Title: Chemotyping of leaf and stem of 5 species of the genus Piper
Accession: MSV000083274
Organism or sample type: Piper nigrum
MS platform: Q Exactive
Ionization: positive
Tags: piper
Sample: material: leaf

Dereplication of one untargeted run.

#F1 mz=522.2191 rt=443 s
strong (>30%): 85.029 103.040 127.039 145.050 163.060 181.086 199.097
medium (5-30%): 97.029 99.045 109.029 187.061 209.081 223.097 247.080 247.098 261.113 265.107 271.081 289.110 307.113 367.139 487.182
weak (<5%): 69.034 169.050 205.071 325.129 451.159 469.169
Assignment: Ion C22H36NO13+, likely [M+NH4]+ of C22H32O13; structure open.
Peak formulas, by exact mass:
  69.034: C4H5O+
  85.029: C4H5O2+
  97.029: C5H5O2+
  99.045: C5H7O2+
  103.040: C4H7O3+
  109.029: C6H5O2+
  127.039: C6H7O3+
  145.050: C6H9O4+
  163.060: C6H11O5+
  181.086: C10H13O3+
  187.061: C8H11O5+
  199.097: C10H15O4+
  205.071: C8H13O6+
  209.081: C11H13O4+
  223.097: C12H15O4+
  247.098: C14H15O4+
  261.113: C15H17O4+
  265.107: C14H17O5+
  271.081: C12H15O7+
  325.129: C16H21O7+
  487.182: C22H31O12+

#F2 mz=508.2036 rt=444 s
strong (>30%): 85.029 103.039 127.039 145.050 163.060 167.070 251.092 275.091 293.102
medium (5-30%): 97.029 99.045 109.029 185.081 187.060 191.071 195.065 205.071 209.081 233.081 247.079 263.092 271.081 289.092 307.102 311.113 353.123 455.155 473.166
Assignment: Ion C21H34NO13+, likely [M+NH4]+ of C21H30O13; structure open.
Possible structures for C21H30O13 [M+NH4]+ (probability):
  COc1cc(OC2OC(COC(=O)CC(C)(O)CC(=O)O)C(O)C(O)C2O)cc(OC)c1OC (in silico) (0.11)
  something else (0.89)
Peak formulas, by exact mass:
  85.029: C4H5O2+
  97.029: C5H5O2+
  99.045: C5H7O2+
  103.039: C4H7O3+
  109.029: C6H5O2+
  127.039: C6H7O3+
  145.050: C6H9O4+
  163.060: C6H11O5+
  167.070: C9H11O3+
  185.081: C9H13O4+
  187.060: C8H11O5+
  191.071: C11H11O3+
  195.065: C10H11O4+
  205.071: C8H13O6+
  209.081: C11H13O4+
  233.081: C13H13O4+
  251.092: C13H15O5+
  263.092: C14H15O5+
  271.081: C12H15O7+
  275.091: C15H15O5+
  289.092: C12H17O8+
  307.102: C12H19O9+
  311.113: C15H19O7+
  455.155: C21H27O11+
  473.166: C21H29O12+

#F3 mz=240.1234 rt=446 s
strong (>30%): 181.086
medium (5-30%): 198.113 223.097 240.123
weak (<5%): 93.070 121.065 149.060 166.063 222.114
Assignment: Ion formula C12H18NO4+; adduct and structure open.
Peak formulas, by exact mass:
  121.065: C8H9O+
  181.086: C10H13O3+
  198.113: C10H16NO3+
  223.097: C12H15O4+
  240.123: precursor

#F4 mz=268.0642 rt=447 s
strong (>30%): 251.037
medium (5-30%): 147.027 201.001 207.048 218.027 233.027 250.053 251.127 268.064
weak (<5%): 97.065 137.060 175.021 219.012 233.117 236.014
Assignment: Ion formula C12H14NO4S+; adduct and structure open.
Peak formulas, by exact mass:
  147.027: C9H7S+
  175.021: C10H7OS+
  207.048: C11H11O2S+
  218.027: C11H8NO2S+
  233.027: C12H9O3S+
  250.053: C12H12NO3S+
  251.037: C12H11O4S+
  268.064: precursor

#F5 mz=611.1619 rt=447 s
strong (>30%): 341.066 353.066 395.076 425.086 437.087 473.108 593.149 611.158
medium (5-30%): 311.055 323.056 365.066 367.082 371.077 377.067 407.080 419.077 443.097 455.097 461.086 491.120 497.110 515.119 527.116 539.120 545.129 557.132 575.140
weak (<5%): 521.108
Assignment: Ion formula C27H31O16+; adduct and structure open.
Peak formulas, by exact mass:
  311.055: C17H11O6+
  323.056: C18H11O6+
  341.066: C18H13O7+
  353.066: C19H13O7+
  367.082: C20H15O7+
  371.077: C19H15O8+
  443.097: C22H19O10+
  473.108: C23H21O11+
  491.120: C23H23O12+
  497.110: C25H21O11+
  515.119: C25H23O12+
  521.108: C27H21O11+
  539.120: C27H23O12+
  545.129: C26H25O13+
  575.140: C27H27O14+
  611.158: precursor

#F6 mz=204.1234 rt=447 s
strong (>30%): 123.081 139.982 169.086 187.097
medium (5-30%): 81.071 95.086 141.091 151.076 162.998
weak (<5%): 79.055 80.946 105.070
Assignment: Ion C9H18NO4+, likely [M+NH4]+ of C9H14O4; structure open.
Peak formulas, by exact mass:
  81.071: C6H9+
  95.086: C7H11+
  123.081: C8H11O+
  141.091: C8H13O2+
  151.076: C9H11O2+
  169.086: C9H13O3+
  187.097: C9H15O4+

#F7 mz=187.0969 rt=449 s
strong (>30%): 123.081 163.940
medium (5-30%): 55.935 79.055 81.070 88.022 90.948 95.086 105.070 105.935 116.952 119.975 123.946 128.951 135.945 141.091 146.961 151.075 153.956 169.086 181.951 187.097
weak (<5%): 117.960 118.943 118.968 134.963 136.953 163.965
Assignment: Ion formula C9H15O4+; adduct and structure open. Another ion of the same compound would help confirm this.
Peak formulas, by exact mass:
  79.055: C6H7+
  81.070: C6H9+
  95.086: C7H11+
  105.070: C8H9+
  123.081: C8H11O+
  141.091: C8H13O2+
  151.075: C9H11O2+
  169.086: C9H13O3+
  187.097: precursor

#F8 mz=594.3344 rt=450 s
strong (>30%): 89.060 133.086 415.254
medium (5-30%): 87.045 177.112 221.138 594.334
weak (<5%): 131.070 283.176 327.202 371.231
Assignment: Ion C24H52NO15+, likely [M+NH4]+ of C24H48O15; structure open.
Possible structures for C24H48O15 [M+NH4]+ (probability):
  OCCOCCOCCOCCOCCOCCOCCOCCOCCOC1OC(CO)C(O)C(O)C1O (in silico) (0.21)
  something else (0.79)
Peak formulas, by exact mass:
  87.045: C4H7O2+
  89.060: C4H9O2+
  133.086: C6H13O3+
  177.112: C8H17O4+
  221.138: C10H21O5+
  415.254: C18H39O10+
  594.334: precursor

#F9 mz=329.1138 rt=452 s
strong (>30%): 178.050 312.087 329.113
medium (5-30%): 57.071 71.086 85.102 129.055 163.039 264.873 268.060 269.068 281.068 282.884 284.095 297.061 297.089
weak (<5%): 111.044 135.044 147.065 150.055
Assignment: Ion formula C17H17N2O5+; adduct and structure open.
Peak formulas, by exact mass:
  57.071: C4H9+
  71.086: C5H11+
  129.055: C6H9O3+
  163.039: C9H7O3+
  178.050: C9H8NO3+
  268.060: C15H10NO4+
  312.087: C17H14NO5+
  329.113: precursor

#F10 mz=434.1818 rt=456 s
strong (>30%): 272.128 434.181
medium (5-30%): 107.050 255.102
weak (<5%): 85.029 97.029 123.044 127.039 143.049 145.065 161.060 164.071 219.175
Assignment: Ion formula C22H28NO8+; adduct and structure open.
Peak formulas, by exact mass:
  85.029: C4H5O2+
  107.050: C7H7O+
  123.044: C7H7O2+
  143.049: C10H7O+
  145.065: C10H9O+
  161.060: C10H9O2+
  164.071: C9H10NO2+
  255.102: C16H15O3+
  272.128: C16H18NO3+
  434.181: precursor

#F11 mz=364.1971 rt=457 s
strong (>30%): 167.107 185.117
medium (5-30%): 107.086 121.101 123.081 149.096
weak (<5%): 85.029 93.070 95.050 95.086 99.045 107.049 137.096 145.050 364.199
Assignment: Ion C16H30NO8+, likely [M+NH4]+ of C16H26O8; structure open.
Peak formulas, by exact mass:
  85.029: C4H5O2+
  107.086: C8H11+
  121.101: C9H13+
  123.081: C8H11O+
  149.096: C10H13O+
  167.107: C10H15O2+
  185.117: C10H17O3+
  364.199: precursor

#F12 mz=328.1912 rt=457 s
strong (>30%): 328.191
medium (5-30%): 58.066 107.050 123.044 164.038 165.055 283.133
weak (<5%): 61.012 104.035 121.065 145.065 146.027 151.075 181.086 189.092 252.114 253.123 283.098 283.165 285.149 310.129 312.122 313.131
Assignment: Ion C20H26NO3+, likely [M]+ of C20H26NO3; structure open.
Possible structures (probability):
  8-O-Methyloblongine, COc1ccc2c(c1OC)C(Cc1ccc(O)cc1)[N+](C)(C)CC2 as [M]+ (0.10)
  COc1cc2c(cc1OC)C(Cc1ccc([O-])cc1)[N+](C)(C)CC2 as [M]+ (0.04)
  COc1ccc2c(c1OC)CC[N+](C)(C)C2Cc1ccc(O)cc1 as [M]+ (0.03)
  something else (0.83)
Peak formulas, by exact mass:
  58.066: C3H8N+
  104.035: C3H6NO3+
  107.050: C7H7O+
  121.065: C8H9O+
  123.044: C7H7O2+
  145.065: C10H9O+
  151.075: C9H11O2+
  165.055: C9H9O3+
  181.086: C10H13O3+
  189.092: C12H13O2+
  283.133: C18H19O3+
  285.149: C18H21O3+
  328.191: precursor
